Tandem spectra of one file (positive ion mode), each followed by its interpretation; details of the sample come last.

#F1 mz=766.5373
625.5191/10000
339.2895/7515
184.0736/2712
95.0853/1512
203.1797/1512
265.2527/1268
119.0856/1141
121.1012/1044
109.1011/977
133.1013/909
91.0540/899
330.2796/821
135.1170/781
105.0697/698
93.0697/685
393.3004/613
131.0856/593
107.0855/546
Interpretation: Ion formula C43H77NO8P+; adduct and structure open. Confidence 1.00. Elutes at 3251 s.
Fragment ions: 625.5191: C41H69O4+; 393.3004: C24H41O4+; 339.2895: C21H39O3+; 330.2796: C22H36NO+; 265.2527: C18H33O+; 203.1797: C15H23+; 184.0736: C5H15NO4P+; 135.1170: C10H15+; 133.1013: C10H13+; 131.0856: C10H11+; 121.1012: C9H13+; 119.0856: C9H11+; 109.1011: C8H13+; 107.0855: C8H11+; 105.0697: C8H9+; 95.0853: C7H11+; 93.0697: C7H9+; 91.0540: C7H7+

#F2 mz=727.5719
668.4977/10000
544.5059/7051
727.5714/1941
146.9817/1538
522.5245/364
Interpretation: Ion C39H81N2NaO6P+, likely [M+Na]+ of C39H81N2O6P; structure open. Class: Sphingolipids. Confidence 0.94. Elutes at 3210 s.
Fragment ions: 727.5714: C39H81N2NaO6P+ (precursor); 668.4977: C36H72NNaO6P+ loss of C3H9N; 544.5059: C34H67NNaO2+; 146.9817: C2H5NaO4P+

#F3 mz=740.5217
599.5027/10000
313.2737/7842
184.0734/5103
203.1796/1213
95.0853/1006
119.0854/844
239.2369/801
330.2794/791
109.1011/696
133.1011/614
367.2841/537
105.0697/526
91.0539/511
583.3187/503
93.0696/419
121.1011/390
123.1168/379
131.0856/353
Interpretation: Ion formula C41H75NO8P+; adduct and structure open. Class: Glycerophospholipids. Confidence 1.00. Elutes at 3223 s.
Fragment ions: 599.5027: C39H67O4+; 367.2841: C22H39O4+; 330.2794: C22H36NO+; 313.2737: C19H37O3+; 239.2369: C16H31O+; 203.1796: C15H23+; 184.0734: C5H15NO4P+; 133.1011: C10H13+; 119.0854: C9H11+; 109.1011: C8H13+; 105.0697: C8H9+; 95.0853: C7H11+; 93.0696: C7H9+; 91.0539: C7H7+

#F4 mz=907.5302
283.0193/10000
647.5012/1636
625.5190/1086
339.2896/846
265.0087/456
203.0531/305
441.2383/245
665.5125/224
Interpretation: Ion C47H81NaO13P+, likely [M+Na]+ of C47H81O13P; structure open. Class: Glycerophospholipids. Confidence 0.98. Elutes at 2658 s.
Fragment ions: 339.2896: C21H39O3+; 283.0193: C6H13NaO9P+; 265.0087: C6H11NaO8P+

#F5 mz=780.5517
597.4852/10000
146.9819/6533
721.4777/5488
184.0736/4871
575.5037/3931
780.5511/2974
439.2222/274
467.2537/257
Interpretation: Ion C42H80NNaO8P+, likely [M+Na]+ of C42H80NO8P; structure open. Confidence 0.96. Elutes at 3261 s.
Fragment ions: 780.5511: C42H80NNaO8P+ (precursor); 721.4777: C39H71NaO8P+ loss of C3H9N; 575.5037: C37H67O4+; 146.9819: C2H5NaO4P+

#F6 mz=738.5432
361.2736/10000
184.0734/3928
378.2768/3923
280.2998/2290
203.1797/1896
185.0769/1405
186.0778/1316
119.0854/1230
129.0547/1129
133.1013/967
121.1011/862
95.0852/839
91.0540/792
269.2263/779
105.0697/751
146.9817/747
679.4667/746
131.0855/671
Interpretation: Ion formula C42H77NO7P+; adduct and structure open. Class: Glycerophospholipids. Confidence 1.00. Elutes at 3414 s.
Fragment ions: 679.4667: C39H68O7P+ loss of C3H9N; 378.2768: C19H41NO4P+; 361.2736: C23H37O3+; 280.2998: C19H38N+; 269.2263: C20H29+; 203.1797: C15H23+; 184.0734: C5H15NO4P+; 133.1013: C10H13+; 131.0855: C10H11+; 129.0547: C6H9O3+; 121.1011: C9H13+; 119.0854: C9H11+; 105.0697: C8H9+; 95.0852: C7H11+; 91.0540: C7H7+

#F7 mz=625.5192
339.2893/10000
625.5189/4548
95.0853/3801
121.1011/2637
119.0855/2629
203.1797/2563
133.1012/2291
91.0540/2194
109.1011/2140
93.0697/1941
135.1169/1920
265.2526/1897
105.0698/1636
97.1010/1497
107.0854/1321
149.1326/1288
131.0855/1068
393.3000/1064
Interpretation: Ion C41H69O4+, likely [M+H-H2O]+ of C41H70O5; structure open. Class: Glycerolipids. Confidence 0.98. Elutes at 2649 s.
Fragment ions: 625.5189: C41H69O4+ (precursor); 393.3000: C24H41O4+; 339.2893: C21H39O3+; 265.2526: C18H33O+; 203.1797: C15H23+; 149.1326: C11H17+; 135.1169: C10H15+; 133.1012: C10H13+; 131.0855: C10H11+; 121.1011: C9H13+; 119.0855: C9H11+; 109.1011: C8H13+; 107.0854: C8H11+; 105.0698: C8H9+; 97.1010: C7H13+; 95.0853: C7H11+; 93.0697: C7H9+; 91.0540: C7H7+

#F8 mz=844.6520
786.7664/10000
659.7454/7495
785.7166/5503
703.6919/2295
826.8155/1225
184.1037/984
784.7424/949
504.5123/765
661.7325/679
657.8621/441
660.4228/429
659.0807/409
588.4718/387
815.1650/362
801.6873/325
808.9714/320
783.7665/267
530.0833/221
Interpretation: No confident match or formula. Elutes at 3458 s.

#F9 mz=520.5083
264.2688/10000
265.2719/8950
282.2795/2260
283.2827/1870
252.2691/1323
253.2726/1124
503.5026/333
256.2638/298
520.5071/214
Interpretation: ceramide; Cer 18:1;O2/16:0; C34H67NO3; [M+H-H2O]+. Elutes at 3350 s.
Fragment ions: 520.5071: C34H66NO2+ (precursor); 282.2795: C18H36NO+; 264.2688: C18H34N+; 252.2691: C17H34N+

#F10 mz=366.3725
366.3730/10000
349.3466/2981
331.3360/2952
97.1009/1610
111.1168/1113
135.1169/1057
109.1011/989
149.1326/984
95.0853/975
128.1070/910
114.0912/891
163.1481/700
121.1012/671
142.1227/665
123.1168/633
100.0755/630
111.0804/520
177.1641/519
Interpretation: Ion C24H48NO+, likely [M+H]+ of C24H47NO; structure open. Class: Fatty Acyls. Confidence 0.98. Elutes at 2786 s.
Fragment ions: 366.3730: C24H48NO+ (precursor); 349.3466: C24H45O+ loss of NH3; 331.3360: C24H43+ loss of H2O + NH3; 177.1641: C13H21+; 163.1481: C12H19+; 149.1326: C11H17+; 142.1227: C8H16NO+; 135.1169: C10H15+; 128.1070: C7H14NO+; 123.1168: C9H15+; 121.1012: C9H13+; 114.0912: C6H12NO+; 111.1168: C8H15+; 111.0804: C7H11O+; 109.1011: C8H13+; 100.0755: C5H10NO+; 97.1009: C7H13+; 95.0853: C7H11+

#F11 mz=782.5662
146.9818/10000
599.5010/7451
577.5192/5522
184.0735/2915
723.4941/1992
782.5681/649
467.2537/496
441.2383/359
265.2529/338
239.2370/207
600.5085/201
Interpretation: [M+Na]+ of PC 34:1, C42H82NO8P. Confidence 0.97. Elutes at 3455 s.
Fragment ions: 782.5681: C42H82NNaO8P+ (precursor); 723.4941: C39H73NaO8P+ loss of C3H9N; 577.5192: C37H69O4+; 467.2537: C23H41NaO6P+; 146.9818: C2H5NaO4P+

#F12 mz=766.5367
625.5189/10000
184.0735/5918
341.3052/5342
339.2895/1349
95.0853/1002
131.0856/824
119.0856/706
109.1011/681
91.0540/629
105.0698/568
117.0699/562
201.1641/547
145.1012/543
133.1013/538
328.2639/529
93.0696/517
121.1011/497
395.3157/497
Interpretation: Ion formula C43H77NO8P+; adduct and structure open. Class: Glycerophospholipids. Confidence 1.00. Elutes at 3317 s.
Fragment ions: 625.5189: C41H69O4+; 395.3157: C24H43O4+; 341.3052: C21H41O3+; 339.2895: C21H39O3+; 328.2639: C22H34NO+; 201.1641: C15H21+; 184.0735: C5H15NO4P+; 145.1012: C11H13+; 133.1013: C10H13+; 131.0856: C10H11+; 121.1011: C9H13+; 119.0856: C9H11+; 117.0699: C9H9+; 109.1011: C8H13+; 105.0698: C8H9+; 95.0853: C7H11+; 93.0696: C7H9+; 91.0540: C7H7+

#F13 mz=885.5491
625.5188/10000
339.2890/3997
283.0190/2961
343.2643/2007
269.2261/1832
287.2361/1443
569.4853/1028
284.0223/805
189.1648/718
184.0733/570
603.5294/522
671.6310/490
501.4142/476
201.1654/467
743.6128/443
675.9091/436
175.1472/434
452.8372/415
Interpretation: Ion C47H82O13P+, likely [M+H]+ of C47H81O13P; structure open. Class: Glycerophospholipids. Confidence 0.95. Elutes at 2665 s.
Fragment ions: 501.4142: C29H57O6+; 343.2643: C23H35O2+; 339.2890: C21H39O3+; 287.2361: C20H31O+; 269.2261: C20H29+; 175.1472: C13H19+

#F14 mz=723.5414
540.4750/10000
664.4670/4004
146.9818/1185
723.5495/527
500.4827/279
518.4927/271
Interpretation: [M+Na]+ of SM 34:2;O2, C39H77N2O6P. Confidence 0.99. Elutes at 2840 s.
Fragment ions: 664.4670: C36H68NNaO6P+ loss of C3H9N; 146.9818: C2H5NaO4P+

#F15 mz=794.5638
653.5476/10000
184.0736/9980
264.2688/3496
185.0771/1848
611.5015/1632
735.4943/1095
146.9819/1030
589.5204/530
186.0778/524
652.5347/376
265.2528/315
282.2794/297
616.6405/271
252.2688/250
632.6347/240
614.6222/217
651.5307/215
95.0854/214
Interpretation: No annotation. Elutes at 3394 s.

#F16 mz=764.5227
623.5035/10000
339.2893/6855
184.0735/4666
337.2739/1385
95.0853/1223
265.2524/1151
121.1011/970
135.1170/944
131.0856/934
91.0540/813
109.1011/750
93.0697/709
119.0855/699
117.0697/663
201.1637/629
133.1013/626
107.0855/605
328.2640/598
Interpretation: Ion formula C43H75NO8P+; adduct and structure open. Class: Glycerophospholipids. Confidence 1.00. Elutes at 3121 s.
Fragment ions: 623.5035: C41H67O4+; 339.2893: C21H39O3+; 337.2739: C21H37O3+; 328.2640: C22H34NO+; 265.2524: C18H33O+; 201.1637: C15H21+; 184.0735: C5H15NO4P+; 135.1170: C10H15+; 133.1013: C10H13+; 131.0856: C10H11+; 121.1011: C9H13+; 119.0855: C9H11+; 117.0697: C9H9+; 109.1011: C8H13+; 107.0855: C8H11+; 95.0853: C7H11+; 93.0697: C7H9+; 91.0540: C7H7+

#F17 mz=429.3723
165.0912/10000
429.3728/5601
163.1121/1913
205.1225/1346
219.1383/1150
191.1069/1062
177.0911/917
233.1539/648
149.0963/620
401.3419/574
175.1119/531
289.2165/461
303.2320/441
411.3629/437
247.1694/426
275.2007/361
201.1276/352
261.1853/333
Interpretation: Ion formula C29H49O2+; adduct and structure open. Confidence 0.98. Elutes at 2769 s.
Fragment ions: 429.3728: C29H49O2+ (precursor); 411.3629: C29H47O+ loss of H2O; 401.3419: C27H45O2+ loss of C2H4; 303.2320: C20H31O2+; 289.2165: C19H29O2+; 247.1694: C16H23O2+; 233.1539: C15H21O2+; 219.1383: C14H19O2+; 205.1225: C13H17O2+; 191.1069: C12H15O2+; 177.0911: C11H13O2+; 175.1119: C12H15O+; 165.0912: C10H13O2+; 163.1121: C11H15O+; 149.0963: C10H13O+

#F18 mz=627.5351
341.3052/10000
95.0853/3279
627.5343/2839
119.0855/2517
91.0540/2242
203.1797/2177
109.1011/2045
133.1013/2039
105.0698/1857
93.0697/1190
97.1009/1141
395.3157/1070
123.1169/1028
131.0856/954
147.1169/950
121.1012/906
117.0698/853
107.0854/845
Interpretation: Ion C41H71O4+, likely [M+H-H2O]+ of C41H72O5; structure open. Class: Glycerolipids. Confidence 0.95. Elutes at 3423 s.
Fragment ions: 627.5343: C41H71O4+ (precursor); 395.3157: C24H43O4+; 341.3052: C21H41O3+; 203.1797: C15H23+; 147.1169: C11H15+; 133.1013: C10H13+; 131.0856: C10H11+; 123.1169: C9H15+; 121.1012: C9H13+; 119.0855: C9H11+; 117.0698: C9H9+; 109.1011: C8H13+; 107.0854: C8H11+; 105.0698: C8H9+; 97.1009: C7H13+; 95.0853: C7H11+; 93.0697: C7H9+; 91.0540: C7H7+

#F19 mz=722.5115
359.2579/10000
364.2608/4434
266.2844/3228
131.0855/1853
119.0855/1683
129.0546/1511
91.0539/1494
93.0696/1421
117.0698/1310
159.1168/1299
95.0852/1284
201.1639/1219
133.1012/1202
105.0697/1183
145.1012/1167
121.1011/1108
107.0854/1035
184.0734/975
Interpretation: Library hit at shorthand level: PE O-36:6 | C41H72NO7P | [M+H]+. Elutes at 3213 s.
Fragment ions: 364.2608: C18H39NO4P+; 359.2579: C23H35O3+; 266.2844: C18H36N+; 201.1639: C15H21+; 184.0734: C5H15NO4P+; 159.1168: C12H15+; 145.1012: C11H13+; 133.1012: C10H13+; 131.0855: C10H11+; 129.0546: C6H9O3+; 121.1011: C9H13+; 119.0855: C9H11+; 117.0698: C9H9+; 107.0854: C8H11+; 105.0697: C8H9+; 95.0852: C7H11+; 93.0696: C7H9+; 91.0539: C7H7+

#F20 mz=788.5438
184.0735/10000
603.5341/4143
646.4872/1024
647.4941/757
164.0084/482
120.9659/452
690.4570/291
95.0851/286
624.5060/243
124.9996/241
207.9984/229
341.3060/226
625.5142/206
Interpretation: [M+H]+ of PS 36:2, C42H78NO10P (rule-based lipid annotation). Elutes at 3183 s.
Fragment ions: 603.5341: C39H71O4+

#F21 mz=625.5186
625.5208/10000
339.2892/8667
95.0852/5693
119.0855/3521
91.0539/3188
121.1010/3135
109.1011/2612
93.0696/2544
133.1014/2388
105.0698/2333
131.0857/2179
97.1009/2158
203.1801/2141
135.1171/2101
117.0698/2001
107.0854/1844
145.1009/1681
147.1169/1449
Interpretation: Ion C41H69O4+, likely [M+H-H2O]+ of C41H70O5; structure open. Confidence 0.97. Elutes at 2589 s.
Fragment ions: 625.5208: C41H69O4+ (precursor); 339.2892: C21H39O3+; 203.1801: C15H23+; 147.1169: C11H15+; 145.1009: C11H13+; 135.1171: C10H15+; 133.1014: C10H13+; 131.0857: C10H11+; 121.1010: C9H13+; 119.0855: C9H11+; 117.0698: C9H9+; 109.1011: C8H13+; 107.0854: C8H11+; 105.0698: C8H9+; 97.1009: C7H13+; 95.0852: C7H11+; 93.0696: C7H9+; 91.0539: C7H7+

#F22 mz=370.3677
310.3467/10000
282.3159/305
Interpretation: Ion formula C23H48NO2+; adduct and structure open. Class: Fatty Acyls. Confidence 1.00. Elutes at 3201 s.
Fragment ions: 310.3467: C21H44N+ loss of C2H4O2

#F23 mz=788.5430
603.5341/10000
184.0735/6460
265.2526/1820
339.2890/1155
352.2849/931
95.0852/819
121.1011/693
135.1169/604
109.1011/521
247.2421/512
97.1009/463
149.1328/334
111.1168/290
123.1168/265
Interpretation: Fragments are those of a phosphatidylserine. Mass fits PS 36:2, C42H78NO10P, as [M+H]+. Elutes at 2997 s.
Fragment ions: 603.5341: C39H71O4+; 352.2849: C21H38NO3+; 339.2890: C21H39O3+; 265.2526: C18H33O+; 247.2421: C18H31+; 135.1169: C10H15+; 121.1011: C9H13+; 109.1011: C8H13+; 97.1009: C7H13+; 95.0852: C7H11+

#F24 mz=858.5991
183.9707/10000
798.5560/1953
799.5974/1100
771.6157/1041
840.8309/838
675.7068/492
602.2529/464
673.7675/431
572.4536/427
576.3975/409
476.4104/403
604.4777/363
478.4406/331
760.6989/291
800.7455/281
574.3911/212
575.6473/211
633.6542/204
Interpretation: Not annotated. Elutes at 3284 s.

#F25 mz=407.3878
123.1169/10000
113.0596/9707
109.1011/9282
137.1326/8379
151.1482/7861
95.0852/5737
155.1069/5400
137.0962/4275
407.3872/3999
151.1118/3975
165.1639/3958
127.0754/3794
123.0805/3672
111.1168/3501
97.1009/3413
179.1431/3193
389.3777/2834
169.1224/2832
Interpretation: Ion formula C27H51O2+; adduct and structure open. Confidence 0.94. Elutes at 2820 s.
Fragment ions: 407.3872: C27H51O2+ (precursor); 389.3777: C27H49O+ loss of H2O; 179.1431: C12H19O+; 169.1224: C10H17O2+; 165.1639: C12H21+; 155.1069: C9H15O2+; 151.1482: C11H19+; 151.1118: C10H15O+; 137.1326: C10H17+; 137.0962: C9H13O+; 127.0754: C7H11O2+; 123.1169: C9H15+; 123.0805: C8H11O+; 113.0596: C6H9O2+; 111.1168: C8H15+; 109.1011: C8H13+; 97.1009: C7H13+; 95.0852: C7H11+

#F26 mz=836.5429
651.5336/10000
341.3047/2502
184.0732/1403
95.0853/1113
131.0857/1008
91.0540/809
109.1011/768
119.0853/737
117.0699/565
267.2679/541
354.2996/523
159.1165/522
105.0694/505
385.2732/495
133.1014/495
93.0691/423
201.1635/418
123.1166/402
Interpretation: [M+H]+ of PS 40:6, C46H78NO10P (rule-based lipid annotation). Elutes at 2982 s.
Fragment ions: 385.2732: C25H37O3+; 354.2996: C21H40NO3+; 341.3047: C21H41O3+; 267.2679: C18H35O+; 201.1635: C15H21+; 159.1165: C12H15+; 133.1014: C10H13+; 131.0857: C10H11+; 123.1166: C9H15+; 119.0853: C9H11+; 117.0699: C9H9+; 109.1011: C8H13+; 105.0694: C8H9+; 95.0853: C7H11+; 93.0691: C7H9+; 91.0540: C7H7+

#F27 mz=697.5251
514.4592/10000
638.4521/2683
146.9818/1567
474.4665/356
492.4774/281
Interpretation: [M+Na]+ of SM 32:1;O2, C37H75N2O6P. Confidence 0.97. Elutes at 2738 s.
Fragment ions: 638.4521: C34H66NNaO6P+ loss of C3H9N; 514.4592: C32H61NNaO2+; 146.9818: C2H5NaO4P+

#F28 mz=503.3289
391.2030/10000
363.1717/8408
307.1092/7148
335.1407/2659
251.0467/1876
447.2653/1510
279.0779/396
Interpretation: Ion C30H48O4P+, likely [M+H]+ of C30H47O4P; structure open. Confidence 0.94. Elutes at 2448 s.
Structure candidates for C30H47O4P [M+H]+, most likely first: bis(2,4-ditert-butylphenyl) ethyl phosphate, CCOP(=O)(Oc1ccc(C(C)(C)C)cc1C(C)(C)C)Oc1ccc(C(C)(C)C)cc1C(C)(C)C: 0.51; something else: 0.49
Fragment ions: 447.2653: C26H40O4P+ loss of C4H8; 391.2030: C22H32O4P+; 363.1717: C20H28O4P+; 335.1407: C18H24O4P+; 307.1092: C16H20O4P+; 251.0467: C12H12O4P+

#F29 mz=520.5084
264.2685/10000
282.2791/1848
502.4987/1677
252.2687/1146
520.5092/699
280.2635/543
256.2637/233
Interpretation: Cer 18:1;O2/16:0, C34H67NO3, [M+H-H2O]+; ceramide by its class-specific fragments. Elutes at 3144 s.
Fragment ions: 520.5092: C34H66NO2+ (precursor); 502.4987: C34H64NO+ loss of H2O; 282.2791: C18H36NO+; 280.2635: C18H34NO+; 264.2685: C18H34N+; 252.2687: C17H34N+

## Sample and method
Source: Homo sapiens
Mass spectrometer: LTQ Orbitrap Velos
Time: 0 h
Material: primary lung fibroblasts
Treatment: mock infection (no virus)
Method: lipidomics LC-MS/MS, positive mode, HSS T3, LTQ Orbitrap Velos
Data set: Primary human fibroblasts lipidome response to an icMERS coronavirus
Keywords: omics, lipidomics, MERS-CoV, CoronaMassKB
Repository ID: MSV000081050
